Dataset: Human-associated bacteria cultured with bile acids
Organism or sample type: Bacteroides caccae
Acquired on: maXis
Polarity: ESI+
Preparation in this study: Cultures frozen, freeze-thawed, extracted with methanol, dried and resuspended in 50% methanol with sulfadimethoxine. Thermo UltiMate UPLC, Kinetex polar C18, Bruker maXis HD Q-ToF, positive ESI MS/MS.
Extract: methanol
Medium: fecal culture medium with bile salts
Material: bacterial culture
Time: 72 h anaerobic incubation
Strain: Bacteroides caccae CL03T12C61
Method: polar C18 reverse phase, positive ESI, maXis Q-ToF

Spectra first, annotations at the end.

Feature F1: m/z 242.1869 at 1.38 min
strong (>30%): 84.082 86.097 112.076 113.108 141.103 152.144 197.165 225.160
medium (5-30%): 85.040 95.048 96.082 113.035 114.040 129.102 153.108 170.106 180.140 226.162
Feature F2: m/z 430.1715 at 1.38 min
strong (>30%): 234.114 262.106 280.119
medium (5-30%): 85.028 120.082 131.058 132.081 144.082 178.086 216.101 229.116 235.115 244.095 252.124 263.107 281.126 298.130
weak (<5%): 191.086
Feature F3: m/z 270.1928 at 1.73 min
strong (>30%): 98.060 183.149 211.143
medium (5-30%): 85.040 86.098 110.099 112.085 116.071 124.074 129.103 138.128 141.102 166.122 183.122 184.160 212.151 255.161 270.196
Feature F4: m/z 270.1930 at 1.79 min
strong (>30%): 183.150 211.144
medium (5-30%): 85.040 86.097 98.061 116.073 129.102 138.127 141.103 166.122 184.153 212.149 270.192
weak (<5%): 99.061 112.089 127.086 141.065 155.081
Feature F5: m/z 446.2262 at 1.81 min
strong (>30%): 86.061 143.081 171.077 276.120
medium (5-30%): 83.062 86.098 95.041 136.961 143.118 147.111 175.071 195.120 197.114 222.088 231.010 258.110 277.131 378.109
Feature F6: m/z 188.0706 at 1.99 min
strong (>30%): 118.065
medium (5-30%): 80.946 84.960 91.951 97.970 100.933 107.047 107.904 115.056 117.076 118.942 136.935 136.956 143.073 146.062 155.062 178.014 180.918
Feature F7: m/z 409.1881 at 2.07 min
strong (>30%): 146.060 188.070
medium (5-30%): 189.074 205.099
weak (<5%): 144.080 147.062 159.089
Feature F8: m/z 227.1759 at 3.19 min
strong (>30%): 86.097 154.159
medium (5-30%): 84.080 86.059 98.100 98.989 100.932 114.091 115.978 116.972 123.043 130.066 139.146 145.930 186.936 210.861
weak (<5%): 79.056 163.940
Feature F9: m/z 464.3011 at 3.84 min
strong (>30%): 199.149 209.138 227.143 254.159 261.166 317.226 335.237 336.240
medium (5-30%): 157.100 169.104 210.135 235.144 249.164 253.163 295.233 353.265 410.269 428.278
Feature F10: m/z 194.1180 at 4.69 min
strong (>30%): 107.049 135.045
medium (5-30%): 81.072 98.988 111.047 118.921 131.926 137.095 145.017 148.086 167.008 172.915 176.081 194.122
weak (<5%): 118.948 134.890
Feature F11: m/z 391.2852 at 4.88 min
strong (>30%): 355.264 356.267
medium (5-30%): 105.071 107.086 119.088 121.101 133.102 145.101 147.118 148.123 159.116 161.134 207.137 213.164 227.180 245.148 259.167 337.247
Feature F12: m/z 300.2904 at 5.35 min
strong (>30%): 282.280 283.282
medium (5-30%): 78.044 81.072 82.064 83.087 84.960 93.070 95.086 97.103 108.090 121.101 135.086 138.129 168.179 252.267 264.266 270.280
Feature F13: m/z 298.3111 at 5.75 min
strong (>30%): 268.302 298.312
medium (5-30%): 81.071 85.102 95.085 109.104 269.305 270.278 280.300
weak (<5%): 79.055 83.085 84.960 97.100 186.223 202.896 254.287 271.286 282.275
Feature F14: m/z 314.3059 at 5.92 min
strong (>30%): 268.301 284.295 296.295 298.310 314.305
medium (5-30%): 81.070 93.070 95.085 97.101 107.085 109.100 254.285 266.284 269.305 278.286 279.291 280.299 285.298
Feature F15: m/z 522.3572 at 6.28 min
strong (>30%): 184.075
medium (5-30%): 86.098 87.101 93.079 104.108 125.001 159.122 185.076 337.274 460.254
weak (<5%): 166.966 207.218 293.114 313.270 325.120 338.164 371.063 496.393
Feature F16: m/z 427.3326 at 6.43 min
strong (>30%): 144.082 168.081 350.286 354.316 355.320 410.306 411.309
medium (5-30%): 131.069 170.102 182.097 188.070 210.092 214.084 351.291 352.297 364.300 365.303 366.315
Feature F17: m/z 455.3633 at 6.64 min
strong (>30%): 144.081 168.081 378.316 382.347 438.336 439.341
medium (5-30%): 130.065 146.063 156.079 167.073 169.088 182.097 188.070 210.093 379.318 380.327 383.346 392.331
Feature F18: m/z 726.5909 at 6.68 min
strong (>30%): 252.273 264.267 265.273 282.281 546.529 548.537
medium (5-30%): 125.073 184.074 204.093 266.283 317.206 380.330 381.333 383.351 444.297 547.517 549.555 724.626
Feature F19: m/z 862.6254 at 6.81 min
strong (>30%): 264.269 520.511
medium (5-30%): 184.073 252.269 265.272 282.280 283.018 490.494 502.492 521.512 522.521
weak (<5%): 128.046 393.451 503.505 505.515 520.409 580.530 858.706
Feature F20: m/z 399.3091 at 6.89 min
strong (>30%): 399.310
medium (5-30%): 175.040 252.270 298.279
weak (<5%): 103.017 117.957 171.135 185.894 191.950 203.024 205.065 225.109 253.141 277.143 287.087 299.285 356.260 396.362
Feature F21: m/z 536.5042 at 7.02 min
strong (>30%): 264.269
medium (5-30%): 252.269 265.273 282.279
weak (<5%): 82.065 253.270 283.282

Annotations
F1 (242.1869): Ion C12H24N3O2+, likely [M+H]+ of C12H23N3O2; structure open. Likely class: Carboxylic acids and derivatives.
Peak assignments: m/z 225.160 C12H21N2O2+ loss of NH3; m/z 197.165 C11H21N2O+ loss of CH3NO; m/z 152.144 C10H18N+ loss of C2H6N2O2; m/z 141.103 C7H13N2O+; m/z 129.102 C6H13N2O+; m/z 113.108 C6H13N2+; m/z 113.035 C4H5N2O2+; m/z 112.076 C6H10NO+; m/z 96.082 C6H10N+; m/z 86.097 C5H12N+; m/z 85.040 C3H5N2O+; m/z 84.082 C5H10N+
Candidates for C12H23N3O2 [M+H]+, with the chance of each: 3-(4-aminobutyl)-6-(2-methylpropyl)piperazine-2,5-dione, CC(C)CC1NC(=O)C(CCCCN)NC1=O, p=0.27; 3-(4-aminobutyl)-6-[(2S)-butan-2-yl]piperazine-2,5-dione, CCC(C)C1NC(=O)C(CCCCN)NC1=O (in silico), p=0.08; other, p=0.65
F2 (430.1715): Ion C19H28NO10+, likely [M+H]+ of C19H27NO10; structure open. (p = 0.92).
Peak assignments: m/z 298.130 C14H20NO6+; m/z 280.119 C14H18NO5+; m/z 263.107 C18H15O2+; m/z 252.124 C13H18NO4+; m/z 244.095 C11H16O6+•; m/z 234.114 C13H16NO3+; m/z 216.101 C13H14NO2+; m/z 191.086 C15H11+; m/z 178.086 C10H12NO2+; m/z 144.082 C10H10N+; m/z 132.081 C9H10N+; m/z 85.028 C4H5O2+
F3 (270.1928): Ion C12H24N5O2+, likely [M+H]+ of C12H23N5O2; structure open. (p = 0.93).
Peak assignments: m/z 270.196 precursor; m/z 212.151 C9H18N5O+ loss of C3H6O; m/z 211.143 C9H17N5O+•; m/z 183.149 C10H19N2O+ loss of C2H5N3O; m/z 166.122 C8H14N4+•; m/z 141.102 C7H13N2O+; m/z 138.128 C9H16N+; m/z 129.103 C6H13N2O+; m/z 116.071 C5H10NO2+; m/z 98.060 C5H8NO+; m/z 85.040 C3H5N2O+
Candidates for C12H23N5O2 [M+H]+, with the chance of each: cyclo(L-Leu-Arg), CC(C)CC1NC(=O)C(CCCNC(=N)N)NC1=O, p=0.49; CCC(C)C1NC(=O)C(CCCNC(=N)N)NC1=O (in silico), p=0.08; other, p=0.43
F4 (270.1930): Ion C12H24N5O2+, likely [M+H]+ of C12H23N5O2; structure open. Likely class: Carboxylic acids and derivatives.
Peak assignments: m/z 270.192 precursor; m/z 211.144 C11H19N2O2+ loss of CH5N3; m/z 183.150 C10H19N2O+ loss of C2H5N3O; m/z 166.122 C10H16NO+; m/z 141.103 C7H13N2O+; m/z 138.127 C9H16N+; m/z 129.102 C6H13N2O+; m/z 98.061 C5H8NO+; m/z 86.097 C5H12N+; m/z 85.040 C3H5N2O+
Candidates for C12H23N5O2 [M+H]+, with the chance of each: cyclo(L-Leu-Arg), CC(C)CC1NC(=O)C(CCCNC(=N)N)NC1=O, p=0.44; CCC(C)C1NC(=O)C(CCCNC(=N)N)NC1=O (in silico), p=0.07; other, p=0.49
F5 (446.2262): Ion C18H32N5O8+, likely [M+H]+ of C18H31N5O8; structure open. (p = 0.92).
Peak assignments: m/z 277.131 C15H19NO4+•; m/z 276.120 C10H18N3O6+; m/z 222.088 C10H12N3O3+; m/z 197.114 C6H17N2O5+; m/z 175.071 C6H11N2O4+; m/z 171.077 C7H11N2O3+; m/z 143.118 C7H15N2O+; m/z 143.081 C6H11N2O2+; m/z 86.061 C4H8NO+; m/z 83.062 C4H7N2+
Candidates for C18H31N5O8 [M+H]+, with the chance of each: CC(C)CC(NC(=O)CN)C(=O)N1CC(O)CC1C(=O)NCC(=O)NC(CO)C(=O)O (in silico), p=0.07; CCC(C)C(NC(=O)CN)C(=O)N1CC(O)CC1C(=O)NCC(=O)NC(CO)C(=O)O (in silico), p=0.04; other, p=0.89
F6 (188.0706): The ion is C11H10NO2+.
Peak assignments: m/z 143.073 C10H9N+•; m/z 118.065 C8H8N+ loss of C3H2O2
F7 (409.1881): The ion is C22H25N4O4+. (p = 0.99).
Peak assignments: m/z 205.099 C11H13N2O2+; m/z 188.070 C11H10NO2+; m/z 146.060 C9H8NO+
Candidates for C11H12N2O2 [2M+H]+, with the chance of each: Tryptophan, NC(Cc1c[nH]c2ccccc12)C(=O)O, p=0.30; other, p=0.70
F8 (227.1759): The ion is C12H23N2O2+.
Peak assignments: m/z 154.159 C10H20N+ loss of C2H3NO2; m/z 114.091 C6H12NO+; m/z 86.097 C5H12N+
F9 (464.3011): The ion is C26H42NO6+.
Peak assignments: m/z 410.269 C26H36NO3+ loss of 3 H2O; m/z 335.237 C24H31O+; m/z 317.226 C24H29+; m/z 254.159 C10H24NO6+; m/z 249.164 C19H21+; m/z 227.143 C16H19O+; m/z 210.135 C8H20NO5+; m/z 209.138 C9H21O5+; m/z 199.149 C15H19+
Candidates for C26H41NO6 [M+H]+, with the chance of each: 7-oxo-glycodeoxycholate, CC(CCC(=O)NCC(=O)O)C1CCC2C3C(=O)CC4CC(O)CCC4(C)C3CC(O)C12C, p=0.39; CC(CCC(=O)NCC(=O)O)C1CCC2C3C(O)CC4CC(=O)CCC4(C)C3CC(O)C12C (in silico), p=0.03; other, p=0.58
F10 (194.1180): The ion is C11H16NO2+.
Peak assignments: m/z 135.045 C8H7O2+ loss of C3H9N; m/z 107.049 C7H7O+ loss of C4H9NO
F11 (391.2852): cholic acid, CC(CCC(=O)O)C1CCC2C3C(O)CC4CC(O)CCC4(C)C3CC(O)C12C or a close isomer (C24H40O5, [M+H-H2O]+). Likely class: Steroids and steroid derivatives. (p = 0.95).
Peak assignments: m/z 355.264 C24H35O2+ loss of 2 H2O; m/z 227.180 C17H23+; m/z 213.164 C16H21+; m/z 207.137 C13H19O2+; m/z 161.134 C12H17+; m/z 159.116 C12H15+; m/z 147.118 C11H15+; m/z 145.101 C11H13+; m/z 133.102 C10H13+; m/z 121.101 C9H13+; m/z 107.086 C8H11+
Candidates, with the chance of each: 3alpha,12alpha-Dihydroxy-5beta-chol-8-en-24-oic Acid, CC(CCC(=O)O)C1CCC2C3=C(CC(O)C21C)C1(C)CCC(O)CC1CC3 as [M+H]+, p=0.16; cholic acid, CC(CCC(=O)O)C1CCC2C3C(O)CC4CC(O)CCC4(C)C3CC(O)C12C as [M+H-H2O]+, p=0.10; avicholic acid, CC(CCC(=O)O)C1C(O)CC2C3C(O)CC4CC(O)CCC4(C)C3CCC21C as [M+H-H2O]+, p=0.03; other, p=0.71
F12 (300.2904): The ion is C18H38NO2+.
Peak assignments: m/z 282.280 C18H36NO+ loss of H2O; m/z 270.280 C17H36NO+ loss of CH2O; m/z 121.101 C9H13+; m/z 95.086 C7H11+; m/z 93.070 C7H9+; m/z 83.087 C6H11+; m/z 82.064 C5H8N+
F13 (298.3111): The ion is C19H40NO+. (p = 0.99).
Peak assignments: m/z 298.312 precursor; m/z 280.300 C19H38N+ loss of H2O; m/z 268.302 C18H38N+ loss of CH2O; m/z 186.223 C12H28N+; m/z 95.085 C7H11+; m/z 85.102 C6H13+; m/z 83.085 C6H11+; m/z 81.071 C6H9+; m/z 79.055 C6H7+
F14 (314.3059): The ion is C19H40NO2+. (p = 1.00).
Peak assignments: m/z 314.305 precursor; m/z 296.295 C19H38NO+ loss of H2O; m/z 284.295 C18H38NO+ loss of CH2O; m/z 278.286 C19H36N+ loss of 2 H2O; m/z 268.301 C18H38N+ loss of CH2O2; m/z 266.284 C18H36N+ loss of CH4O2; m/z 254.285 C17H36N+ loss of C2H4O2; m/z 107.085 C8H11+; m/z 97.101 C7H13+; m/z 95.085 C7H11+; m/z 93.070 C7H9+; m/z 81.070 C6H9+
Candidates for C19H39NO2 [M+H]+, with the chance of each: 2-amino-1-hydroxynonadecan-3-one, CCCCCCCCCCCCCCCCC(=O)C(N)CO, p=0.20; other, p=0.80
F15 (522.3572): Lipid: LPC 18:1 (C26H52NO7P, [M+H]+).
Peak assignments: m/z 337.274 C21H37O3+; m/z 293.114 C12H22O6P+; m/z 184.075 C5H15NO4P+; m/z 125.001 C2H6O4P+; m/z 104.108 C5H14NO+
F16 (427.3326): The ion is C27H43N2O2+.
Peak assignments: m/z 410.306 C27H40NO2+ loss of NH3; m/z 366.315 C26H40N+ loss of CH3NO2; m/z 364.300 C26H38N+ loss of CH5NO2; m/z 354.316 C25H40N+ loss of C2H3NO2; m/z 350.286 C25H36N+ loss of C2H7NO2; m/z 210.092 C14H12NO+; m/z 188.070 C11H10NO2+; m/z 182.097 C13H12N+; m/z 168.081 C12H10N+; m/z 144.082 C10H10N+
F17 (455.3633): Ion C29H47N2O2+, likely [M+H]+ of C29H46N2O2; structure open. (p = 0.96).
Peak assignments: m/z 438.336 C29H44NO2+ loss of NH3; m/z 392.331 C28H42N+ loss of CH5NO2; m/z 382.347 C27H44N+ loss of C2H3NO2; m/z 378.316 C27H40N+ loss of C2H7NO2; m/z 210.093 C14H12NO+; m/z 188.070 C11H10NO2+; m/z 182.097 C13H12N+; m/z 168.081 C12H10N+; m/z 144.081 C10H10N+; m/z 130.065 C9H8N+
Candidates for C29H46N2O2 [M+H]+, with the chance of each: CCCCCCCCCCCCCCCCCC1NC(C(=O)O)Cc2c1[nH]c1ccccc21 (in silico), p=0.20; other, p=0.80
F18 (726.5909): Lipid: HexCer 18:1;O2/18:1 (C42H79NO8, [M+H]+).
Peak assignments: m/z 546.529 C36H68NO2+; m/z 444.297 C23H42NO7+; m/z 383.351 C24H47O3+; m/z 380.330 C27H42N+; m/z 282.281 C18H36NO+; m/z 266.283 C18H36N+; m/z 204.093 C16H12+•
F19 (862.6254): C46H87NO13, [M+H]+: Hex2Cer 18:1;O2/16:0 or an isomer (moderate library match). Double-bond positions are not determined.
Peak assignments: m/z 520.511 C34H66NO2+; m/z 282.280 C18H36NO+; m/z 264.269 C18H34N+; m/z 252.269 C17H34N+
F20 (399.3091): Unassigned.
F21 (536.5042): Fragments are those of a ceramide. Mass fits Cer 18:1;O2/16:1, C34H65NO3, as [M+H]+. Double-bond positions are not determined.
Peak assignments: m/z 282.279 C18H36NO+; m/z 264.269 C18H34N+; m/z 252.269 C17H34N+
